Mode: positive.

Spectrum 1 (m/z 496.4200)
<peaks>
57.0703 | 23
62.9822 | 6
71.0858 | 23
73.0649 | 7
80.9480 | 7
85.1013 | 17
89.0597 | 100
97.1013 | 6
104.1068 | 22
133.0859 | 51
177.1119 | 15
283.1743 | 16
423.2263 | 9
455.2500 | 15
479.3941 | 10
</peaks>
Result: Composition C26H58NO7+; not identified further. Class: Organooxygen compounds. Confidence 0.99. RT = 5.4 min.
Fragment ions: 57.0703: C4H9+ | 71.0858: C5H11+ | 73.0649: C4H9O+ | 85.1013: C6H13+ | 97.1013: C7H13+ | 283.1743: C12H27O7+ | 479.3941: C26H55O7+ (NH3 lost)

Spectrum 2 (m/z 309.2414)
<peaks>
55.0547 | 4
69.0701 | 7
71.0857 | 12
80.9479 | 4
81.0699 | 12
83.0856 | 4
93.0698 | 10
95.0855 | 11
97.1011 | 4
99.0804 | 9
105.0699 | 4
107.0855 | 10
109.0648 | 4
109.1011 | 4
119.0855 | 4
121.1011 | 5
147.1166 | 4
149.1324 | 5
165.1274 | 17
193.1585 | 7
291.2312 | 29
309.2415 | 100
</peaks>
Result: Likely formula C19H32O3 ([M+H]+, ion C19H33O3+). Confidence 0.76. RT = 5.3 min.
Fragment ions: 55.0547: C4H7+ | 69.0701: C5H9+ | 71.0857: C5H11+ | 81.0699: C6H9+ | 83.0856: C6H11+ | 93.0698: C7H9+ | 95.0855: C7H11+ | 97.1011: C7H13+ | 99.0804: C6H11O+ | 105.0699: C8H9+ | 107.0855: C8H11+ | 109.0648: C7H9O+ | 109.1011: C8H13+ | 119.0855: C9H11+ | 121.1011: C9H13+ | 147.1166: C11H15+ | 149.1324: C11H17+ | 165.1274: C11H17O+ | 193.1585: C13H21O+ | 291.2312: C19H31O2+ (H2O lost) | 309.2415: precursor
Chance of each structure for C19H32O3 [M+H]+: CCCCCc1cc(C)c(CCCCCCCCC(=O)O)o1, p=30% | 8-(3,4-dimethyl-5-pentylfuran-2-yl)octanoic acid, CCCCCc1oc(CCCCCCCC(=O)O)c(C)c1C, p=3% | something else, p=67%

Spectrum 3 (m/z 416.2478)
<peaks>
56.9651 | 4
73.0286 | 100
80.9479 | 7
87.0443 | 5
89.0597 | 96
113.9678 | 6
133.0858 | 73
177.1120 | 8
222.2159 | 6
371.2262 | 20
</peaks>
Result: Likely formula C17H34O10 ([M+NH4]+, ion C17H38NO10+). Class: Carboxylic acids and derivatives. Confidence 0.90. RT = 6.4 min.
Fragment ions: 73.0286: C3H5O2+ | 87.0443: C4H7O2+ | 89.0597: C4H9O2+ | 133.0858: C6H13O3+ | 177.1120: C8H17O4+ | 371.2262: C16H35O9+ (CH3NO lost)
Chance of each structure for C17H34O10 [M+NH4]+: O=COCCOCCOCCOCCOCCOCCOCCOCCO (in silico), p=21% | something else, p=79%

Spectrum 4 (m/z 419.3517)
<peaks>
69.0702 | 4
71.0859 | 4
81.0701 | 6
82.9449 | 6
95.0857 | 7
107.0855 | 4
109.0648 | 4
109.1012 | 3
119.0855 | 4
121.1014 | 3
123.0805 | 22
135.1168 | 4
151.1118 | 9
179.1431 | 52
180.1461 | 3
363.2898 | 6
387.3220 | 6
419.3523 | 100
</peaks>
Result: Composition C27H47O3+; not identified further. Confidence 0.93. RT = 6.1 min.
Fragment ions: 69.0702: C5H9+ | 71.0859: C5H11+ | 81.0701: C6H9+ | 95.0857: C7H11+ | 107.0855: C8H11+ | 109.0648: C7H9O+ | 109.1012: C8H13+ | 119.0855: C9H11+ | 121.1014: C9H13+ | 123.0805: C8H11O+ | 135.1168: C10H15+ | 151.1118: C10H15O+ | 179.1431: C12H19O+ | 363.2898: C23H39O3+ (C4H8 lost) | 419.3523: precursor

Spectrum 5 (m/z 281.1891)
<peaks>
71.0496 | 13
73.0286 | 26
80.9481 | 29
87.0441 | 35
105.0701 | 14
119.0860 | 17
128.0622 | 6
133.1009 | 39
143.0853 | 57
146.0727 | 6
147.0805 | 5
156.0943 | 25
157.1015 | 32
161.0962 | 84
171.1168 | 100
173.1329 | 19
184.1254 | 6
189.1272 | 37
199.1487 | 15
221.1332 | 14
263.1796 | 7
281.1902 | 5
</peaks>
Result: Composition C20H25O+; not identified further. Confidence 1.00. RT = 5.1 min.
Fragment ions: 71.0496: C4H7O+ | 105.0701: C8H9+ | 119.0860: C9H11+ | 133.1009: C10H13+ | 143.0853: C11H11+ | 147.0805: C10H11O+ | 156.0943: C12H12+• | 157.1015: C12H13+ | 161.0962: C11H13O+ | 171.1168: C13H15+ | 173.1329: C13H17+ | 189.1272: C13H17O+ (C7H8 lost) | 199.1487: C15H19+ (C5H6O lost) | 221.1332: C17H17+ (C3H8O lost) | 263.1796: C20H23+ (H2O lost) | 281.1902: precursor

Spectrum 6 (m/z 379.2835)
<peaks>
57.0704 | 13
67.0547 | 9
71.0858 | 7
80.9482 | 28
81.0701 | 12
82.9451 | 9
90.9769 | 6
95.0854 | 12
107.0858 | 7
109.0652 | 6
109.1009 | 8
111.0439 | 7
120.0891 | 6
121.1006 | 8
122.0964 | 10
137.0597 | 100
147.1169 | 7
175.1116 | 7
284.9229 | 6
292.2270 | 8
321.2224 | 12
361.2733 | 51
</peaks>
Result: Composition C23H39O4+; not identified further. Confidence 1.00. RT = 5.3 min.
Fragment ions: 57.0704: C4H9+ | 67.0547: C5H7+ | 71.0858: C5H11+ | 81.0701: C6H9+ | 95.0854: C7H11+ | 107.0858: C8H11+ | 109.0652: C7H9O+ | 109.1009: C8H13+ | 111.0439: C6H7O2+ | 121.1006: C9H13+ | 137.0597: C8H9O2+ | 147.1169: C11H15+ | 175.1116: C12H15O+ | 361.2733: C23H37O3+ (H2O lost)

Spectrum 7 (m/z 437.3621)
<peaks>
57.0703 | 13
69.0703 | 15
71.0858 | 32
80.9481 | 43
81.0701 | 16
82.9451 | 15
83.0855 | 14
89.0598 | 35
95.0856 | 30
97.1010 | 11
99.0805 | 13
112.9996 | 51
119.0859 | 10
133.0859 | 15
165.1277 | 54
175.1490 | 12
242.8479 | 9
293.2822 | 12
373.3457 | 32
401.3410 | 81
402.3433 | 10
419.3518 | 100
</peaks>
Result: Composition C27H49O4+; not identified further. Confidence 0.99. RT = 5.7 min.
Fragment ions: 57.0703: C4H9+ | 69.0703: C5H9+ | 71.0858: C5H11+ | 81.0701: C6H9+ | 83.0855: C6H11+ | 95.0856: C7H11+ | 97.1010: C7H13+ | 99.0805: C6H11O+ | 119.0859: C9H11+ | 165.1277: C11H17O+ | 175.1490: C13H19+ | 373.3457: C26H45O+ (CH2O2 + H2O lost) | 401.3410: C27H45O2+ (2 H2O lost) | 419.3518: C27H47O3+ (H2O lost)

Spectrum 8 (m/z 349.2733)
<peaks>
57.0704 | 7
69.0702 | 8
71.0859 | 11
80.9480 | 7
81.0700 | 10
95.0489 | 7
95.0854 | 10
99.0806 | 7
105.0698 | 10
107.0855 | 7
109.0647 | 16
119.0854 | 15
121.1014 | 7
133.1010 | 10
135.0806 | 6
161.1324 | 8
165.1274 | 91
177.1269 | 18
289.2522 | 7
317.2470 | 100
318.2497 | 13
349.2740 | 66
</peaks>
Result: Composition C22H37O3+; not identified further. Confidence 0.99. RT = 5.3 min.
Fragment ions: 57.0704: C4H9+ | 69.0702: C5H9+ | 71.0859: C5H11+ | 81.0700: C6H9+ | 95.0489: C6H7O+ | 95.0854: C7H11+ | 99.0806: C6H11O+ | 105.0698: C8H9+ | 107.0855: C8H11+ | 109.0647: C7H9O+ | 119.0854: C9H11+ | 121.1014: C9H13+ | 133.1010: C10H13+ | 135.0806: C9H11O+ | 161.1324: C12H17+ | 165.1274: C11H17O+ | 177.1269: C12H17O+ | 289.2522: C20H33O+ (C2H4O2 lost) | 317.2470: C21H33O2+ (CH4O lost) | 349.2740: precursor

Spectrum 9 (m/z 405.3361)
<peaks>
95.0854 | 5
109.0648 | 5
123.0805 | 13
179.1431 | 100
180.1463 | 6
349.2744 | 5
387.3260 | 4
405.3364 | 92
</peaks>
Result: Composition C26H45O3+; not identified further. Confidence 0.96. RT = 6.0 min.
Fragment ions: 95.0854: C7H11+ | 109.0648: C7H9O+ | 123.0805: C8H11O+ | 179.1431: C12H19O+ | 349.2744: C22H37O3+ (C4H8 lost) | 387.3260: C26H43O2+ (H2O lost) | 405.3364: precursor

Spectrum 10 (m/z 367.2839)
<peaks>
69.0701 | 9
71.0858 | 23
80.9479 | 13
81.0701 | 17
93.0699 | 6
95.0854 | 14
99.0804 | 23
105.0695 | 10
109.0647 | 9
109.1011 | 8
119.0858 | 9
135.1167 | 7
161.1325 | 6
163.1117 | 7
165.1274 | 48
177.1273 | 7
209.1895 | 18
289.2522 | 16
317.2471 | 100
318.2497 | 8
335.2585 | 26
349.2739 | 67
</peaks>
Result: Composition C22H39O4+; not identified further. Confidence 0.99. RT = 5.3 min.
Fragment ions: 69.0701: C5H9+ | 71.0858: C5H11+ | 81.0701: C6H9+ | 93.0699: C7H9+ | 95.0854: C7H11+ | 99.0804: C6H11O+ | 105.0695: C8H9+ | 109.0647: C7H9O+ | 109.1011: C8H13+ | 119.0858: C9H11+ | 135.1167: C10H15+ | 161.1325: C12H17+ | 163.1117: C11H15O+ | 165.1274: C11H17O+ | 177.1273: C12H17O+ | 209.1895: C14H25O+ | 289.2522: C20H33O+ (C2H6O3 lost) | 317.2471: C21H33O2+ (CH6O2 lost) | 335.2585: C21H35O3+ (CH4O lost) | 349.2739: C22H37O3+ (H2O lost)

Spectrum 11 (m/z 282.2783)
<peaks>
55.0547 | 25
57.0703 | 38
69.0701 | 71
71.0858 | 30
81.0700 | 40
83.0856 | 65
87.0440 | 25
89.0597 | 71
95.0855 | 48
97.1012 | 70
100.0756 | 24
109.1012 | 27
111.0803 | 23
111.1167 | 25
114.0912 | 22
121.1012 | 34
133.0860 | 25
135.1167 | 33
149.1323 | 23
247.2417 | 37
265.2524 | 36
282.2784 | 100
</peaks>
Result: Composition C18H36NO+; not identified further. Class: Fatty Acyls. Confidence 1.00. RT = 5.3 min.
Fragment ions: 55.0547: C4H7+ | 57.0703: C4H9+ | 69.0701: C5H9+ | 71.0858: C5H11+ | 81.0700: C6H9+ | 83.0856: C6H11+ | 95.0855: C7H11+ | 97.1012: C7H13+ | 100.0756: C5H10NO+ | 109.1012: C8H13+ | 111.0803: C7H11O+ | 111.1167: C8H15+ | 114.0912: C6H12NO+ | 121.1012: C9H13+ | 135.1167: C10H15+ | 149.1323: C11H17+ | 247.2417: C18H31+ (H2O + NH3 lost) | 265.2524: C18H33O+ (NH3 lost) | 282.2784: precursor

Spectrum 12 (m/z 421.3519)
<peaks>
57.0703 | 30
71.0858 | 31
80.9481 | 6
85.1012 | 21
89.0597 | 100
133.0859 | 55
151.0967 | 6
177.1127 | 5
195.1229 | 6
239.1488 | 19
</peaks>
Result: Likely formula C23H48O6 ([M+H]+, ion C23H49O6+). Class: Organooxygen compounds. Confidence 0.99. RT = 5.0 min.
Fragment ions: 57.0703: C4H9+ | 71.0858: C5H11+ | 85.1012: C6H13+ | 151.0967: C6H15O4+ | 195.1229: C8H19O5+ | 239.1488: C10H23O6+
Chance of each structure for C23H48O6 [M+H]+: 2-[2-[2-[2-(2-tridecoxyethoxy)ethoxy]ethoxy]ethoxy]ethanol, CCCCCCCCCCCCCOCCOCCOCCOCCOCCO, p=48% | something else, p=52%

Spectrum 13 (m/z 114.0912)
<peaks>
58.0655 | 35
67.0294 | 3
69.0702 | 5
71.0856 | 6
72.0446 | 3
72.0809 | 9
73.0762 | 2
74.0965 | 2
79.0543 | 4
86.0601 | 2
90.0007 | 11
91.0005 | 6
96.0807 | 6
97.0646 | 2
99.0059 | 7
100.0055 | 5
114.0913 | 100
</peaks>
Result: Composition C6H12NO+; not identified further. Confidence 0.99. RT = 6.4 min.
Fragment ions: 58.0655: C3H8N+ (C3H4O lost) | 69.0702: C5H9+ (CH3NO lost) | 71.0856: C5H11+ (HNCO lost) | 72.0446: C3H6NO+ (C3H6 lost) | 72.0809: C4H10N+ (C2H2O lost) | 79.0543: C6H7+ (H2O + NH3 lost) | 86.0601: C4H8NO+ (C2H4 lost) | 96.0807: C6H10N+ (H2O lost) | 97.0646: C6H9O+ (NH3 lost) | 114.0913: precursor

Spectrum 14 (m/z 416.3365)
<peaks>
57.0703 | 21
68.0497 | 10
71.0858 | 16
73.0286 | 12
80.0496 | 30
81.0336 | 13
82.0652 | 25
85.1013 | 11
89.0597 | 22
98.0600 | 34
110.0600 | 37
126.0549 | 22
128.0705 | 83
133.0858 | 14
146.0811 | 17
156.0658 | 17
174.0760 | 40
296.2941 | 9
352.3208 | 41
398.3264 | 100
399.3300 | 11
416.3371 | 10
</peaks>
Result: Composition C23H46NO5+; not identified further. Confidence 0.98. RT = 5.3 min.
Fragment ions: 57.0703: C4H9+ | 68.0497: C4H6N+ | 71.0858: C5H11+ | 73.0286: C3H5O2+ | 80.0496: C5H6N+ | 81.0336: C5H5O+ | 82.0652: C5H8N+ | 85.1013: C6H13+ | 98.0600: C5H8NO+ | 110.0600: C6H8NO+ | 126.0549: C6H8NO2+ | 128.0705: C6H10NO2+ | 146.0811: C6H12NO3+ | 156.0658: C7H10NO3+ | 174.0760: C7H12NO4+ | 296.2941: C19H38NO+ | 352.3208: C22H42NO2+ (CH2O2 + H2O lost) | 398.3264: C23H44NO4+ (H2O lost) | 416.3371: precursor

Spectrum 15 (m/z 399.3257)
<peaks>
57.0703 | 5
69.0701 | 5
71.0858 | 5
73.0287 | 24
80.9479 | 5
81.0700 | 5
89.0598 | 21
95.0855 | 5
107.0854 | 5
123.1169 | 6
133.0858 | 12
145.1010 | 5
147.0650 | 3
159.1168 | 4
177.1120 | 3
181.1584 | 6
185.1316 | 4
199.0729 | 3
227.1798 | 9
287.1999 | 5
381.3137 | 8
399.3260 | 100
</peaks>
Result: Composition C27H43O2+; not identified further. Confidence 0.93. RT = 5.5 min.
Fragment ions: 57.0703: C4H9+ | 69.0701: C5H9+ | 71.0858: C5H11+ | 73.0287: C3H5O2+ | 81.0700: C6H9+ | 95.0855: C7H11+ | 107.0854: C8H11+ | 123.1169: C9H15+ | 145.1010: C11H13+ | 159.1168: C12H15+ | 181.1584: C12H21O+ | 185.1316: C14H17+ | 227.1798: C17H23+ | 287.1999: C19H27O2+ | 381.3137: C27H41O+ (H2O lost) | 399.3260: precursor
Chance of each structure: Calcitriol, C=C1C(=CC=C2CCCC3(C)C2CCC3C(C)CCCC(C)(C)O)CC(O)CC1O as [M+H-H2O]+, p=4% | CC(C)CCCC(C)C1CC=C2C3=C(CCC21C)C1(C)CCC(O)CC1CC3=O as [M+H]+, p=4% | CC(C)=CCCC(C)C1CC(=O)C2=C3CCC4CC(O)CCC4(C)C3CCC21C as [M+H]+, p=3% | something else, p=89%

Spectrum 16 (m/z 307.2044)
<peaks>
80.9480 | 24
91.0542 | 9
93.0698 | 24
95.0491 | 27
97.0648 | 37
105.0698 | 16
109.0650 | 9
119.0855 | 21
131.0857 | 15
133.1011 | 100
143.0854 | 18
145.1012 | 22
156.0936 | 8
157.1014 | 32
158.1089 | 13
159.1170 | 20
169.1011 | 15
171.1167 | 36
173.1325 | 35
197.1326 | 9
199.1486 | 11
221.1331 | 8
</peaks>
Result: Composition C22H27O+; not identified further. Confidence 0.99. RT = 5.4 min.
Fragment ions: 91.0542: C7H7+ | 93.0698: C7H9+ | 95.0491: C6H7O+ | 97.0648: C6H9O+ | 105.0698: C8H9+ | 109.0650: C7H9O+ | 119.0855: C9H11+ | 131.0857: C10H11+ | 133.1011: C10H13+ | 143.0854: C11H11+ | 145.1012: C11H13+ | 157.1014: C12H13+ | 158.1089: C12H14+• | 159.1170: C12H15+ | 169.1011: C13H13+ | 171.1167: C13H15+ | 173.1325: C13H17+ | 197.1326: C15H17+ | 199.1486: C15H19+ | 221.1331: C17H17+ (C5H10O lost)

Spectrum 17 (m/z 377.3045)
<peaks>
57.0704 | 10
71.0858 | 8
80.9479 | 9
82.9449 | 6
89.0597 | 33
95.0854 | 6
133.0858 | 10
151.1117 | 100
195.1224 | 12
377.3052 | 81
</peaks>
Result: Composition C24H41O3+; not identified further. Confidence 0.98. RT = 5.2 min.
Fragment ions: 57.0704: C4H9+ | 71.0858: C5H11+ | 95.0854: C7H11+ | 151.1117: C10H15O+ | 377.3052: precursor

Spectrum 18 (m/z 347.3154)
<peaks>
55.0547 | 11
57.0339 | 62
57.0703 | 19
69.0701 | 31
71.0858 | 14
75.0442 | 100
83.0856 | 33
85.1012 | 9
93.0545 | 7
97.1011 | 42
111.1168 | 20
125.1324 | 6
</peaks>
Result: Likely formula C20H42O4 ([M+H]+, ion C20H43O4+). Confidence 0.99. RT = 5.3 min.
Fragment ions: 55.0547: C4H7+ | 57.0339: C3H5O+ | 57.0703: C4H9+ | 69.0701: C5H9+ | 71.0858: C5H11+ | 75.0442: C3H7O2+ | 83.0856: C6H11+ | 85.1012: C6H13+ | 93.0545: C3H9O3+ | 97.1011: C7H13+ | 111.1168: C8H15+ | 125.1324: C9H17+
Chance of each structure for C20H42O4 [M+H]+: 3-(2-hydroxyheptadecoxy)propane-1,2-diol, CCCCCCCCCCCCCCCC(O)COCC(O)CO, p=5% | 1-O-(2R-methoxy-hexadecyl)-glycerol, CCCCCCCCCCCCCCC(COCC(O)CO)OC, p=5% | something else, p=90%

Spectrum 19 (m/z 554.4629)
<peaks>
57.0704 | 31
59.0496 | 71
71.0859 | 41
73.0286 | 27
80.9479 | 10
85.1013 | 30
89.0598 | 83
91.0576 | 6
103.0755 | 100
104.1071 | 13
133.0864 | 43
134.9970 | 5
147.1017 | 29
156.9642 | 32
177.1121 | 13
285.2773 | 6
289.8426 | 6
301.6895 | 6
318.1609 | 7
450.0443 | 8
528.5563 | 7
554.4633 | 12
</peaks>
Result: Likely formula C29H60O8 ([M+NH4]+, ion C29H64NO8+). Confidence 0.96. RT = 5.8 min.
Fragment ions: 57.0704: C4H9+ | 59.0496: C3H7O+ | 71.0859: C5H11+ | 73.0286: C3H5O2+ | 85.1013: C6H13+ | 103.0755: C5H11O2+ | 147.1017: C7H15O3+ | 554.4633: precursor
Chance of each structure for C29H60O8 [M+NH4]+: CCCCCCCCCCCCCCOCCOCCOCCOCCOCCOCCOCCOC (in silico), p=19% | CCCCCCCCCCCCCCOCC(C)OCCOCCOCCOCCOCCOCCO, p=4% | something else, p=77%

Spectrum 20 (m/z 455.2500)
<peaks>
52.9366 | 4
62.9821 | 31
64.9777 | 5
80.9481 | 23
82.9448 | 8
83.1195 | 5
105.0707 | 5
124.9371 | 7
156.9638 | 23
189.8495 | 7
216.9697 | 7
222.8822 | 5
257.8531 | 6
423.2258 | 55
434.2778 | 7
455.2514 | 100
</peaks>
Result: Unknown. RT = 5.8 min

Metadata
Source given for the study: environmental samples
Instrument: Q Exactive
Preparation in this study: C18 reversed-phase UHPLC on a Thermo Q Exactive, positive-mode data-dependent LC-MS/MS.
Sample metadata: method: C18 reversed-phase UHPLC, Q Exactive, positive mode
Data set: EMP 500 Metabolomics
